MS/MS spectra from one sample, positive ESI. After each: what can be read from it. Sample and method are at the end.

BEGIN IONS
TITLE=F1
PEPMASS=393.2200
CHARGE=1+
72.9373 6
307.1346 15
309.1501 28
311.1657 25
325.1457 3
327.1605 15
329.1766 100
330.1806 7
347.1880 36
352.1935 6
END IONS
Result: Unknown. RT = 8.3 min

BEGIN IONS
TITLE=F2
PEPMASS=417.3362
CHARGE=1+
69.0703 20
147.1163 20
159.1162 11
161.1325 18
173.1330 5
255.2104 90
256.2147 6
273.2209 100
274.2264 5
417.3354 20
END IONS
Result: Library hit: Tigogenin; C27H44O3; [M+H]+; CC1CCC2(OC1)OC1CC3C4CCC5CC(O)CCC5(C)C4CCC3(C)C1C2C. RT = 8.4 min.
Peak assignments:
  69.0703 C5H9+
  147.1163 C11H15+
  159.1162 C12H15+
  161.1325 C12H17+
  173.1330 C13H17+
  255.2104 C19H27+ (loss of C8H18O3)
  273.2209 C19H29O+ (loss of C8H16O2)
  417.3354 precursor

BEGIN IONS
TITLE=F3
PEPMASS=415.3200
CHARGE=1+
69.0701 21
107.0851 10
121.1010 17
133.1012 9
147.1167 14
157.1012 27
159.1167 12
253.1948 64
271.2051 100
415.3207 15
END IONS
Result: C27H42O3, seen as [M+H]+. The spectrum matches diosgenin, CC1CCC2(OC1)OC1CC3C4CC=C5CC(O)CCC5(C)C4CCC3(C)C1C2C (MSI level 2). RT = 8.3 min.
Peak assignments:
  69.0701 C5H9+
  107.0851 C8H11+
  121.1010 C9H13+
  133.1012 C10H13+
  147.1167 C11H15+
  157.1012 C12H13+
  159.1167 C12H15+
  253.1948 C19H25+ (loss of C8H18O3)
  271.2051 C19H27O+ (loss of C8H16O2)
  415.3207 precursor

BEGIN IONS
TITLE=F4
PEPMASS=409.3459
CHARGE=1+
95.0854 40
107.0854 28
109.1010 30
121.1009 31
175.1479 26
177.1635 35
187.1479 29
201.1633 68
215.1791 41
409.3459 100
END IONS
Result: Composition C29H45O+; not identified further. RT = 8.1 min.
Peak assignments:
  95.0854 C7H11+
  107.0854 C8H11+
  109.1010 C8H13+
  121.1009 C9H13+
  175.1479 C13H19+
  177.1635 C13H21+
  187.1479 C14H19+
  201.1633 C15H21+
  215.1791 C16H23+ (loss of C13H22O)
  409.3459 precursor

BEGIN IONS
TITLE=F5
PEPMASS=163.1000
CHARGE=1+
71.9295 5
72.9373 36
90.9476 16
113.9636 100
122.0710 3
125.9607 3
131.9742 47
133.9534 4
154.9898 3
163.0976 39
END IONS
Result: Not annotated. RT = 8.9 min

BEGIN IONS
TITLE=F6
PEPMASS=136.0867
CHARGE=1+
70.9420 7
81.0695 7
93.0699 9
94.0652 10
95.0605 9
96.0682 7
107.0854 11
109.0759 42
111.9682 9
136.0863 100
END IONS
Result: Composition C7H10N3+; not identified further. RT = 8.2 min.
Peak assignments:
  81.0695 C6H9+ (loss of CHN3)
  94.0652 C6H8N+ (loss of CH2N2)
  95.0605 C5H7N2+ (loss of C2H3N)
  109.0759 C6H9N2+ (loss of HCN)
  136.0863 precursor

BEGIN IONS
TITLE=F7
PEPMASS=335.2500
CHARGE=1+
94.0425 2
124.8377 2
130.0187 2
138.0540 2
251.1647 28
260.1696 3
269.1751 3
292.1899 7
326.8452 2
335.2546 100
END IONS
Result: Unknown. RT = 8.1 min

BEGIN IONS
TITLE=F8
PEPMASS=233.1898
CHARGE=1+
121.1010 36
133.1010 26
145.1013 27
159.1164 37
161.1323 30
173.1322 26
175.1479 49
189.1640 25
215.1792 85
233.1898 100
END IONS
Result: Composition C16H25O+; not identified further. RT = 8.0 min.
Peak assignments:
  121.1010 C9H13+ (loss of C7H12O)
  133.1010 C10H13+ (loss of C6H12O)
  145.1013 C11H13+ (loss of C5H12O)
  159.1164 C12H15+ (loss of C4H10O)
  161.1323 C12H17+ (loss of C4H8O)
  173.1322 C13H17+ (loss of C3H8O)
  175.1479 C13H19+ (loss of C3H6O)
  189.1640 C14H21+ (loss of C2H4O)
  215.1792 C16H23+ (loss of H2O)
  233.1898 precursor

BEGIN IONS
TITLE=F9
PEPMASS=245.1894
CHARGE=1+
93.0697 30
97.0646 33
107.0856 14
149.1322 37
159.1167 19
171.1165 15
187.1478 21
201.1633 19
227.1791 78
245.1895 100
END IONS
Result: Composition C17H25O+; not identified further. RT = 8.1 min.
Peak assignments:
  93.0697 C7H9+ (loss of C10H16O)
  97.0646 C6H9O+ (loss of C11H16)
  107.0856 C8H11+ (loss of C9H14O)
  149.1322 C11H17+ (loss of C6H8O)
  159.1167 C12H15+ (loss of C5H10O)
  171.1165 C13H15+ (loss of C4H10O)
  187.1478 C14H19+ (loss of C3H6O)
  201.1633 C15H21+ (loss of C2H4O)
  227.1791 C17H23+ (loss of H2O)
  245.1895 precursor

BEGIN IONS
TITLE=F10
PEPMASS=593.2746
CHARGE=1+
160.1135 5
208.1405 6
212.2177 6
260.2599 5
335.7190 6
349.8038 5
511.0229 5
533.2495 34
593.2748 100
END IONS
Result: Not annotated. RT = 8.1 min

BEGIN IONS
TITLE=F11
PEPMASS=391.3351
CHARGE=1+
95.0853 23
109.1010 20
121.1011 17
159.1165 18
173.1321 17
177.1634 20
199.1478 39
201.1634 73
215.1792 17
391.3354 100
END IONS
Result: Composition C29H43+; not identified further. This ion alone may not settle the call. RT = 8.1 min.
Peak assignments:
  95.0853 C7H11+
  109.1010 C8H13+
  121.1011 C9H13+
  159.1165 C12H15+
  173.1321 C13H17+
  177.1634 C13H21+
  199.1478 C15H19+ (loss of C14H24)
  201.1634 C15H21+ (loss of C14H22)
  215.1792 C16H23+ (loss of C13H20)
  391.3354 precursor

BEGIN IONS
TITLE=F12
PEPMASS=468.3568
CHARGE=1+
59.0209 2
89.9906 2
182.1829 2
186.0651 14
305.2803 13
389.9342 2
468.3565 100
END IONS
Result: No confident match or formula. RT = 8.8 min

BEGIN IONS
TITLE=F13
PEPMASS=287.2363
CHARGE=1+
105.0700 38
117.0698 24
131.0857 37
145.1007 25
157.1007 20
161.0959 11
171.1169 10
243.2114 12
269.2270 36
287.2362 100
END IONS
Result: Composition C20H31O+; not identified further. Class: Fatty Acyls. RT = 8.7 min.
Peak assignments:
  105.0700 C8H9+ (loss of C12H22O)
  117.0698 C9H9+ (loss of C11H22O)
  131.0857 C10H11+ (loss of C10H20O)
  145.1007 C11H13+ (loss of C9H18O)
  157.1007 C12H13+ (loss of C8H18O)
  161.0959 C11H13O+ (loss of C9H18)
  171.1169 C13H15+ (loss of C7H16O)
  243.2114 C18H27+ (loss of C2H4O)
  269.2270 C20H29+ (loss of H2O)
  287.2362 precursor

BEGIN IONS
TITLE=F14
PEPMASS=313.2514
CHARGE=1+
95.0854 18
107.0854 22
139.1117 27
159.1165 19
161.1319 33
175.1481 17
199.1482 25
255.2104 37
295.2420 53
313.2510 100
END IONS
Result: Composition C22H33O+; not identified further. RT = 8.1 min.
Structure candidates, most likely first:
  CC(C=O)C1CCC2C3=CC=C4CCCCC4(C)C3CCC21C as [M+H]+, p=11%
  CC(C=O)C1CCC2C3CC=C4CC(O)CCC4(C)C3CCC12C as [M+H-H2O]+, p=8%
  CC(=O)C1CCC2C3=CC=C4CC(C)CCC4(C)C3CCC12C as [M+H]+, p=4%
  CC(=O)C1C(C)CC2C3CCC4CC=CCC4(C)C3=CCC21C as [M+H]+, p=4%
  something else, p=73%
Peak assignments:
  95.0854 C7H11+
  107.0854 C8H11+
  139.1117 C9H15O+ (loss of C13H18)
  159.1165 C12H15+ (loss of C10H18O)
  161.1319 C12H17+ (loss of C10H16O)
  175.1481 C13H19+ (loss of C9H14O)
  199.1482 C15H19+ (loss of C7H14O)
  255.2104 C19H27+ (loss of C3H6O)
  295.2420 C22H31+ (loss of H2O)
  313.2510 precursor

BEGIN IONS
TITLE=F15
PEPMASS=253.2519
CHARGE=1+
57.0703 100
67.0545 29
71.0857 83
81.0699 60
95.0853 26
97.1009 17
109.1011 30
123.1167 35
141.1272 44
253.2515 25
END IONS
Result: Composition C17H33O+; not identified further. Class: Fatty Acyls. RT = 8.1 min.
Peak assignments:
  57.0703 C4H9+ (loss of C13H24O)
  67.0545 C5H7+ (loss of C12H26O)
  71.0857 C5H11+ (loss of C12H22O)
  81.0699 C6H9+ (loss of C11H24O)
  95.0853 C7H11+ (loss of C10H22O)
  97.1009 C7H13+ (loss of C10H20O)
  109.1011 C8H13+ (loss of C9H20O)
  123.1167 C9H15+ (loss of C8H18O)
  141.1272 C9H17O+ (loss of C8H16)
  253.2515 precursor

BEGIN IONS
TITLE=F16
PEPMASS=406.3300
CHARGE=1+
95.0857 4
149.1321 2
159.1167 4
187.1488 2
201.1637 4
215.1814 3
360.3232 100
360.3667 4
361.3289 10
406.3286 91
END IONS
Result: Not annotated. RT = 8.4 min

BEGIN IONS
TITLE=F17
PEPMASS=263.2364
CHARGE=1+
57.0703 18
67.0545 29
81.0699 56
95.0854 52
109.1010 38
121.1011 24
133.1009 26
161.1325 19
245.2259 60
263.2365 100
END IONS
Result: Composition C18H31O+; not identified further. RT = 8.9 min.
Peak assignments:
  57.0703 C4H9+
  67.0545 C5H7+ (loss of C13H24O)
  81.0699 C6H9+ (loss of C12H22O)
  95.0854 C7H11+ (loss of C11H20O)
  109.1010 C8H13+ (loss of C10H18O)
  121.1011 C9H13+ (loss of C9H18O)
  133.1009 C10H13+ (loss of C8H18O)
  161.1325 C12H17+ (loss of C6H14O)
  245.2259 C18H29+ (loss of H2O)
  263.2365 precursor

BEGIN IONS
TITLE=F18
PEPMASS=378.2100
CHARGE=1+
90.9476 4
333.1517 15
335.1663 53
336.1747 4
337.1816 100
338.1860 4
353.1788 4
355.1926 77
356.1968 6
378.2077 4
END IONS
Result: Unknown. RT = 8.4 min

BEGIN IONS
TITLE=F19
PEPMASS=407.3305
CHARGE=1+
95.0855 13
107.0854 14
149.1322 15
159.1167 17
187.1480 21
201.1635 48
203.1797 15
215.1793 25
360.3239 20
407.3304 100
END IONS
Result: Composition C29H43O+; not identified further. RT = 8.4 min.
Peak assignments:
  95.0855 C7H11+
  107.0854 C8H11+
  149.1322 C11H17+
  159.1167 C12H15+
  187.1480 C14H19+
  201.1635 C15H21+
  203.1797 C15H23+
  215.1793 C16H23+ (loss of C13H20O)
  407.3304 precursor

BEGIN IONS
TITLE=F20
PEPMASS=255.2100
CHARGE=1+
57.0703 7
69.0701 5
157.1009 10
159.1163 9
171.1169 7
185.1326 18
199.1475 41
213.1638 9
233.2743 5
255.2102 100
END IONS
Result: Composition C19H27+; not identified further. RT = 8.1 min.
Peak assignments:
  57.0703 C4H9+ (loss of C15H18)
  69.0701 C5H9+ (loss of C14H18)
  157.1009 C12H13+ (loss of C7H14)
  159.1163 C12H15+ (loss of C7H12)
  171.1169 C13H15+ (loss of C6H12)
  185.1326 C14H17+ (loss of C5H10)
  199.1475 C15H19+ (loss of C4H8)
  213.1638 C16H21+ (loss of C3H6)
  255.2102 precursor

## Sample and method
Sample origin: Mus musculus
MS platform: Q Exactive
Preparation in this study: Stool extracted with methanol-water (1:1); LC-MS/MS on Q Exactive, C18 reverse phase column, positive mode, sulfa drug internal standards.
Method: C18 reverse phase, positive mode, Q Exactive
Sleep: sleep deprivation
Time: necropsy
Latitude and longitude as deposited: 42.06 N, 87.67 W
Treatment: BBS (control)
Extract: methanol-water (1:1)
Material: stool
Strain: C57BL/6N
Study: ONR Primary - Stool
MassIVE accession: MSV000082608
